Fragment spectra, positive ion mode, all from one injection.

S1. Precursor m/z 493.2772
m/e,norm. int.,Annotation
112.0758,2.8,C6H10NO+
116.0707,1.6,C5H10NO2+
120.0808,1.8,C8H10N+
129.1023,1.8,C6H13N2O+
136.0758,1.6,C8H10NO+
140.0818,2.5,C6H10N3O+
155.1180,3.3,C8H15N2O+
199.1189,5.2,C8H15N4O2+
201.1021,1.6,C12H13N2O+
231.1131,3.9,C13H15N2O2+
251.1756,4.4,C14H23N2O2+
259.1077,6.9,C14H15N2O3+
263.1396,1.6,C14H19N2O3+
275.1391,1.4,C15H19N2O3+
277.1665,1.6,C14H21N4O2+
295.1656,1.4,C15H23N2O4+
299.1497,3.5,
330.1448,5.2,C17H20N3O4+
345.1562,2.1,C17H21N4O4+
358.1397,2.6,
362.1827,2.7,C17H24N5O4+
380.1931,12.9,C17H26N5O5+
381.1968,1.4,
390.2024,4.9,C20H28N3O5+
458.2401,9.5,C23H32N5O5+ loss of H2O + NH3
475.2660,3.8,C23H35N6O5+ loss of H2O
476.2514,3.0,C23H34N5O6+ loss of NH3
493.2773,100.0,precursor
Interpretation: Likely formula C23H36N6O6 ([M+H]+, ion C23H37N6O6+). Confidence 0.91. Retention time: 142 s.

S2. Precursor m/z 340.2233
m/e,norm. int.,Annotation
153.1387,81.4,C9H17N2+
154.1419,4.2,
181.1335,73.9,C10H17N2O+
182.1369,4.6,
209.1285,100.0,C11H17N2O2+
210.1319,7.1,
243.1704,22.0,C12H23N2O3+ loss of C5H7NO
340.2232,29.2,precursor
Interpretation: Likely formula C17H29N3O4 ([M+H]+, ion C17H30N3O4+). Confidence 0.98. Retention time: 144 s.

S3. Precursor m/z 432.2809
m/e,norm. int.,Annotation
131.0704,3.2,
133.0860,100.0,C6H13O3+
134.0893,4.4,
177.1122,27.0,C8H17O4+
221.1386,5.1,C10H21O5+
371.2281,3.2,
415.2541,11.2,C18H39O10+ loss of NH3
Interpretation: Nonaethylene glycol, OCCOCCOCCOCCOCCOCCOCCOCCOCCO; C18H38O10, [M+NH4]+. No standard was run. Confidence 0.92. Retention time: 146 s.
Ranked candidates for C18H38O10 [M+NH4]+: 0.92 Nonaethylene glycol, OCCOCCOCCOCCOCCOCCOCCOCCOCCO; 0.08 not listed

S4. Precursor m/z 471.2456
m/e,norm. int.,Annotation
102.0550,6.8,C4H8NO2+
130.0500,15.0,C5H8NO3+
148.0605,100.0,C5H10NO4+
149.0639,3.6,
197.1286,15.8,C10H17N2O2+
225.1236,8.1,C11H17N2O3+
229.1186,6.0,C10H17N2O4+
247.1291,68.5,C10H19N2O5+
248.1327,4.1,
296.1971,11.1,C15H26N3O3+
324.1921,8.8,C16H26N3O4+
427.3029,5.0,
Interpretation: Likely formula C21H34N4O8 ([M+H]+, ion C21H35N4O8+). Confidence 0.97. Retention time: 146 s.

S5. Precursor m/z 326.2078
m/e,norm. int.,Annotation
116.0707,21.6,C5H10NO2+
183.1493,100.0,C10H19N2O+
184.1527,5.8,
211.1443,46.4,C11H19N2O2+
212.1478,3.7,
229.1549,5.7,C11H21N2O3+ loss of C5H7NO
Interpretation: Likely formula C16H27N3O4 ([M+H]+, ion C16H28N3O4+). Confidence 0.99. Retention time: 146 s.
Ranked candidates for C16H27N3O4 [M+H]+: 0.47 Pro-Ile-Pro, CCC(C)C(NC(=O)C1CCCN1)C(=O)N1CCCC1C(=O)O; 0.14 Pro-Leu-Pro, CC(C)CC(NC(=O)C1CCCN1)C(=O)N1CCCC1C(=O)O; 0.39 not listed

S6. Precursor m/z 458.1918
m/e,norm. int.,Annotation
116.0704,3.3,
120.0808,62.0,C8H10N+
136.0758,81.8,C8H10NO+
137.0792,4.1,
148.0605,8.5,C5H10NO4+
175.1190,3.7,
283.1443,100.0,C17H19N2O2+
284.1477,13.9,
298.1555,12.3,C17H20N3O2+
299.1589,4.2,
311.1237,25.2,C14H19N2O6+
311.1397,6.8,C18H19N2O3+
413.2868,5.9,
414.2890,3.1,
Interpretation: Likely formula C23H27N3O7 ([M+H]+, ion C23H28N3O7+). Confidence 0.98. Retention time: 148 s.
Ranked candidates for C23H27N3O7 [M+H]+: 0.44 Phe-Tyr-Glu, NC(Cc1ccccc1)C(=O)NC(Cc1ccc(O)cc1)C(=O)NC(CCC(=O)O)C(=O)O; 0.05 Tyr-Phe-Glu, NC(Cc1ccc(O)cc1)C(=O)NC(Cc1ccccc1)C(=O)NC(CCC(=O)O)C(=O)O; 0.51 not listed

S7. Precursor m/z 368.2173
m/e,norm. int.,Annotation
112.0757,99.7,C6H10NO+
113.0791,4.0,
116.0707,21.0,C5H10NO2+
179.1544,12.9,C11H19N2+
180.0881,36.4,
197.1649,17.5,C11H21N2O+
207.1493,11.0,C12H19N2O+
213.1234,11.9,C10H17N2O3+
225.1599,100.0,C12H21N2O2+
226.1638,6.4,
229.1549,8.3,C11H21N2O3+
235.1442,17.1,C13H19N2O2+
253.1548,41.0,C13H21N2O3+
253.9986,6.5,
254.1586,3.3,
327.1132,6.2,
368.2179,9.4,precursor
Interpretation: Likely formula C18H29N3O5 ([M+H]+, ion C18H30N3O5+). Confidence 0.96. Retention time: 148 s.

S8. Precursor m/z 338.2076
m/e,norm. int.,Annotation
128.0706,14.7,C6H10NO2+
167.1543,100.0,C10H19N2+
168.1576,5.2,
195.1492,79.2,C11H19N2O+
196.1526,4.4,
223.1442,88.0,C12H19N2O2+
224.1477,5.6,
241.1547,13.5,C12H21N2O3+ loss of C5H7NO
338.2074,6.8,precursor
Interpretation: Likely formula C17H27N3O4 ([M+H]+, ion C17H28N3O4+). Confidence 0.89. Retention time: 151 s.

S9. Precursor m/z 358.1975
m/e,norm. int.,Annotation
112.1121,7.8,C7H14N+
114.0662,9.3,C4H8N3O+
116.0707,8.3,C5H10NO2+
118.0862,9.1,C5H12NO2+
129.1023,9.5,C6H13N2O+
130.0650,3.0,
132.1020,3.9,
155.1180,11.6,C8H15N2O+
156.1021,24.4,C8H14NO2+
169.1336,13.8,C9H17N2O+
175.1080,7.9,C7H15N2O3+
185.1286,23.2,C9H17N2O2+
197.1285,14.2,C10H17N2O2+
199.1077,5.0,C9H15N2O3+
199.1442,6.4,C10H19N2O2+
201.1234,43.8,C9H17N2O3+
213.1234,100.0,C10H17N2O3+
214.1272,6.3,
241.1184,46.9,C11H17N2O4+
242.1219,3.0,
245.1133,12.0,C10H17N2O5+
312.1919,45.1,C15H26N3O4+ loss of CH2O2
313.1951,4.9,
358.1972,3.0,precursor
Interpretation: Likely formula C16H27N3O6 ([M+H]+, ion C16H28N3O6+). Confidence 0.99. Retention time: 153 s.

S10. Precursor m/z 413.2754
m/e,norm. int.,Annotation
116.0707,7.4,C5H10NO2+
169.1337,86.3,C9H17N2O+
170.1371,3.0,
171.1493,4.2,C9H19N2O+
197.1285,100.0,C10H17N2O2+
198.0761,8.8,C9H12NO4+
198.1319,4.7,
199.1078,9.6,C9H15N2O3+
199.1441,5.9,C10H19N2O2+
217.1549,33.2,C10H21N2O3+
296.1970,27.4,C15H26N3O3+
300.2039,4.8,
331.0378,9.5,
Interpretation: Likely formula C20H36N4O5 ([M+H]+, ion C20H37N4O5+). Confidence 0.99. Retention time: 153 s.
Ranked candidates for C20H36N4O5 [M+H]+: 0.19 CC(C)C(NC(=O)C(NC(=O)C(NC(=O)C1CCCN1)C(C)C)C(C)C)C(=O)O (in silico); 0.81 not listed

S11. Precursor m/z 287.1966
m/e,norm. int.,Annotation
128.1071,100.0,C7H14NO+
129.1104,4.3,
174.1126,15.1,C8H16NO3+
241.1913,4.4,C13H25N2O2+ loss of CH2O2
245.1287,8.8,
246.1322,5.4,
287.1968,11.9,precursor
Interpretation: Likely formula C14H26N2O4 ([M+H]+, ion C14H27N2O4+). Class: Carboxylic acids and derivatives. Confidence 0.98. Retention time: 159 s.

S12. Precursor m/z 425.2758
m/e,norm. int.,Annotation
116.0707,6.9,C5H10NO2+
120.0808,3.4,
136.0758,3.1,
153.1389,21.3,C9H17N2+
162.0915,6.1,C10H12NO+
166.0864,6.3,C9H12NO2+
181.1337,24.3,C10H17N2O+
183.1494,3.5,
209.1287,100.0,C11H17N2O2+
210.1318,6.3,
211.1442,3.7,
295.1405,4.4,C13H19N4O4+
305.1500,5.6,
308.1972,20.2,C16H26N3O3+
360.1919,3.6,
379.1979,3.8,
425.2765,3.6,precursor
Interpretation: Likely formula C21H36N4O5 ([M+H]+, ion C21H37N4O5+). Confidence 0.93. Retention time: 159 s.

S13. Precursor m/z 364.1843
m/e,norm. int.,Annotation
116.0706,1.6,C5H10NO2+
134.0271,2.7,
136.0428,1.9,
140.0682,16.2,C5H11NNaO2+
152.0321,1.4,
154.0838,1.5,C6H13NNaO2+
219.1106,7.3,C10H16N2NaO2+
230.0272,6.4,
247.1055,19.3,C11H16N2NaO3+
248.1086,1.2,
251.1368,6.1,C11H20N2NaO3+
261.9993,6.1,
265.1161,35.5,C11H18N2NaO4+ loss of C5H9NO
266.1199,2.1,
364.1846,100.0,precursor
Interpretation: Likely formula C16H27N3O5 ([M+Na]+, ion C16H27N3NaO5+). Confidence 0.97. Retention time: 162 s.

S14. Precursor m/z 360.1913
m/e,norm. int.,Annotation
116.0707,14.7,C5H10NO2+
118.0863,8.5,C5H12NO2+
120.0809,5.9,C8H10N+
197.1286,4.7,C10H17N2O2+
200.0919,11.9,C9H14NO4+
201.1026,18.8,C12H13N2O+
201.1235,33.6,C9H17N2O3+
217.1338,100.0,C13H17N2O+
218.1374,5.5,
228.0869,3.5,
245.1287,36.8,C14H17N2O2+
263.1394,11.1,C14H19N2O3+ loss of C5H7NO
314.1867,3.3,
360.1923,14.0,precursor
Interpretation: Likely formula C19H25N3O4 ([M+H]+, ion C19H26N3O4+). Confidence 0.94. Retention time: 163 s.
Ranked candidates for C19H25N3O4 [M+H]+: 0.46 Pro-Phe-Pro, O=C(NC(Cc1ccccc1)C(=O)N1CCCC1C(=O)O)C1CCCN1; 0.19 Phe-Pro-Pro, NC(Cc1ccccc1)C(=O)N1CCCC1C(=O)N1CCCC1C(=O)O; 0.35 not listed

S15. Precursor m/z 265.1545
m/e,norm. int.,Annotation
101.0234,3.7,
120.0809,68.2,C8H10N+
166.0864,100.0,C9H12NO2+ loss of C5H9NO
167.0898,5.8,
202.0863,16.0,C12H12NO2+ loss of C2H9NO
219.1494,4.9,C13H19N2O+ loss of CH2O2
220.0971,6.4,C12H14NO3+ loss of C2H7N
230.0814,3.5,
248.0918,4.3,
265.1549,9.6,precursor
Interpretation: Likely formula C14H20N2O3 ([M+H]+, ion C14H21N2O3+). Confidence 0.98. Retention time: 164 s.
Ranked candidates for C14H20N2O3 [M+H]+: 0.14 Valylphenylalanine, CC(C)C(N)C(=O)NC(Cc1ccccc1)C(=O)O; 0.04 2-(5-aminopentanoylamino)-3-phenylpropanoic acid, NCCCCC(=O)NC(Cc1ccccc1)C(=O)O; 0.82 not listed

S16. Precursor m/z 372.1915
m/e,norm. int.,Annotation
128.0706,21.6,C6H10NO2+
132.0807,25.3,C9H10N+
201.1386,100.0,C13H17N2+
202.1420,6.9,
229.1336,53.4,C14H17N2O+
230.1372,3.9,
257.1284,60.1,C15H17N2O2+
258.1320,4.8,
275.1389,28.8,C15H19N2O3+ loss of C5H7NO
372.1919,7.0,precursor
Interpretation: Likely formula C20H25N3O4 ([M+H]+, ion C20H26N3O4+). Confidence 0.98. Retention time: 167 s.

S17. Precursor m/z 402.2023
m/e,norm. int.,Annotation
112.0757,100.0,C6H10NO+
113.0789,3.1,
116.0706,15.7,C5H10NO2+
213.1388,25.0,C14H17N2+
231.1493,12.6,C14H19N2O+
241.1337,11.0,C15H17N2O+
259.1443,62.8,C15H19N2O2+
260.1479,7.2,
263.1393,9.4,C14H19N2O3+
269.1285,17.2,C16H17N2O2+
273.1234,4.9,C15H17N2O3+
287.1392,25.3,C16H19N2O3+
301.1183,3.3,
305.1496,3.9,
333.1446,3.4,
361.1397,7.1,
384.1931,4.0,
402.2013,6.7,precursor
Interpretation: Likely formula C21H27N3O5 ([M+H]+, ion C21H28N3O5+). Confidence 0.94. Retention time: 168 s.

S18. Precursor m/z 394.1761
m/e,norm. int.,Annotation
136.0758,9.0,C8H10NO+
144.0810,4.4,C10H10N+
156.0813,3.5,
158.0966,100.0,C11H12N+
159.1000,7.3,
168.0809,7.8,C12H10N+
170.0603,4.0,
170.0965,12.7,C12H12N+
182.0813,6.0,C9H12NO3+
184.0758,9.1,C12H10NO+
185.1075,17.6,C12H13N2+
187.1232,4.8,C12H15N2+
196.0758,7.4,C13H10NO+
235.1443,9.8,C13H19N2O2+
237.0872,5.2,C11H13N2O4+
297.1212,8.7,
313.1036,32.4,
328.9860,4.0,
331.1142,11.2,
351.1342,3.1,
377.1500,9.4,C22H21N2O4+ loss of NH3
394.1744,16.2,precursor
Interpretation: Likely formula C22H23N3O4 ([M+H]+, ion C22H24N3O4+). Confidence 0.98. Retention time: 171 s.
Ranked candidates for C22H23N3O4 [M+H]+: 0.16 CC1NC(C(=O)NC(Cc2ccc(O)cc2)C(=O)O)Cc2c1[nH]c1ccccc21 (in silico); 0.84 not listed

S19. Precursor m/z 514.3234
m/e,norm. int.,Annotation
116.0706,8.6,C5H10NO2+
120.0808,6.9,C8H10N+
129.1024,5.2,C6H13N2O+
148.0604,3.6,
169.1337,17.7,C9H17N2O+
171.1129,27.0,C8H15N2O2+
171.1492,27.2,C9H19N2O+
197.1285,28.3,C10H17N2O2+
199.1078,52.7,C9H15N2O3+
199.1442,28.3,C10H19N2O2+
200.1111,3.4,
201.1230,5.0,C9H17N2O3+
217.1549,23.0,C10H21N2O3+
229.1187,3.7,
280.1656,16.2,C14H22N3O3+
296.1973,19.5,C15H26N3O3+
298.1764,100.0,C14H24N3O4+
299.1798,10.5,
300.1925,4.4,C14H26N3O4+
352.2228,5.8,C18H30N3O4+
369.2502,30.6,C18H33N4O4+
370.2533,5.2,
379.2341,9.0,C19H31N4O4+
397.2449,34.1,C19H33N4O5+
413.2761,11.7,C20H37N4O5+
451.2328,4.1,
496.3130,4.8,C24H42N5O6+ loss of H2O
514.3253,15.2,precursor
Interpretation: Likely formula C24H43N5O7 ([M+H]+, ion C24H44N5O7+). Class: Polypeptides. Confidence 0.99. Retention time: 172 s.
Ranked candidates for C24H43N5O7 [M+H]+: 0.11 CC(C)C(NC(=O)C(NC(=O)C(NC(=O)C1CCCN1C(=O)C(N)C(C)O)C(C)C)C(C)C)C(=O)O (in silico); 0.89 not listed

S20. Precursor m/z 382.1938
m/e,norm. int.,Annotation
116.0707,4.7,C5H10NO2+
120.0809,2.9,C8H10N+
123.0805,2.1,C8H11O+
128.1071,2.5,C7H14NO+
129.1021,1.6,
130.0863,1.9,C6H12NO2+
132.1019,2.1,C6H14NO2+
136.0759,7.2,C8H10NO+
138.0908,1.3,
154.0838,3.9,C6H13NNaO2+
163.8860,1.3,
166.0863,2.1,C9H12NO2+
206.1042,1.9,
213.1232,2.8,C10H17N2O3+
234.0756,1.5,
239.1386,1.6,
251.1365,2.4,C11H20N2NaO3+
267.1103,2.7,
267.1682,44.0,C12H24N2NaO3+
268.1714,3.0,
269.1110,28.4,C10H18N2NaO5+
270.1143,2.6,
317.0592,1.8,
336.1924,3.4,
337.1742,4.2,C15H26N2NaO5+ loss of CH3NO
365.1689,5.1,C16H26N2NaO6+ loss of NH3
382.1952,100.0,precursor
Interpretation: Likely formula C16H29N3O6 ([M+Na]+, ion C16H29N3NaO6+). Confidence 0.99. Retention time: 172 s.

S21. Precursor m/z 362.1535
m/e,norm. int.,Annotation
150.0584,3.5,
157.0609,3.9,
158.0966,100.0,C11H12N+
159.0588,8.1,C6H11N2OS+
159.0919,3.3,
159.0999,6.5,
168.0809,5.4,
170.0602,5.0,
170.0964,3.8,
184.0758,10.7,
185.1075,19.0,C12H13N2+
187.0537,3.7,
196.0758,23.1,
201.1235,3.7,
202.1270,5.0,C10H20NOS+
205.0643,5.0,
345.1271,8.5,C18H21N2O3S+ loss of NH3
362.1516,3.4,precursor
Interpretation: Likely formula C18H23N3O3S ([M+H]+, ion C18H24N3O3S+). Class: Carboxylic acids and derivatives. Confidence 1.00. Retention time: 174 s.
Ranked candidates for C18H23N3O3S [M+H]+: 0.18 CSCCC(NC(=O)C1Cc2c([nH]c3ccccc23)C(C)N1)C(=O)O (in silico); 0.82 not listed

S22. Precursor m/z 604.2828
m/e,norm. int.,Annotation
130.0500,4.4,C5H8NO3+
132.1020,6.3,C6H14NO2+
155.1177,4.1,C8H15N2O+
183.1129,16.2,C9H15N2O2+
199.0714,26.0,C8H11N2O4+
201.1234,100.0,C9H17N2O3+
217.0821,25.0,C8H13N2O5+
228.0502,4.1,C9H10NO6+
229.1184,58.1,C10H17N2O4+
245.0769,29.2,C9H13N2O6+
245.1861,5.5,C12H25N2O3+
269.1494,3.7,
285.1446,9.3,C13H21N2O5+
294.1449,5.1,C14H20N3O4+
312.1556,5.1,C14H22N3O5+
313.1395,27.5,C14H21N2O6+
340.1506,5.6,C15H22N3O6+
342.2031,4.0,
358.1610,7.0,C15H24N3O7+
360.1039,17.7,C13H18N3O9+
360.2131,10.1,C16H30N3O6+
391.1612,3.9,
409.1720,7.2,
427.1827,22.0,
445.1931,40.4,C18H29N4O9+
446.1964,4.2,
455.1774,6.5,C19H27N4O9+
473.1882,18.4,C19H29N4O10+
Interpretation: Likely formula C25H41N5O12 ([M+H]+, ion C25H42N5O12+). Confidence 1.00. Retention time: 175 s.

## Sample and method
Organism or sample type: Flavobacterium sp. GV063
MS platform: Q Exactive
Preparation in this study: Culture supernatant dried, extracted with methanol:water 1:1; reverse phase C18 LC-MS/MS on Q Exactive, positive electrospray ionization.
Material: culture supernatant
Strain: Flavobacterium sp. GV063
Medium: R2A
Method: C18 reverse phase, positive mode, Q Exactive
Extract: methanol-water (1:1)
Study: Populus trees 153 microbial isolates
Keywords: Populus tree, Plant-microbiome
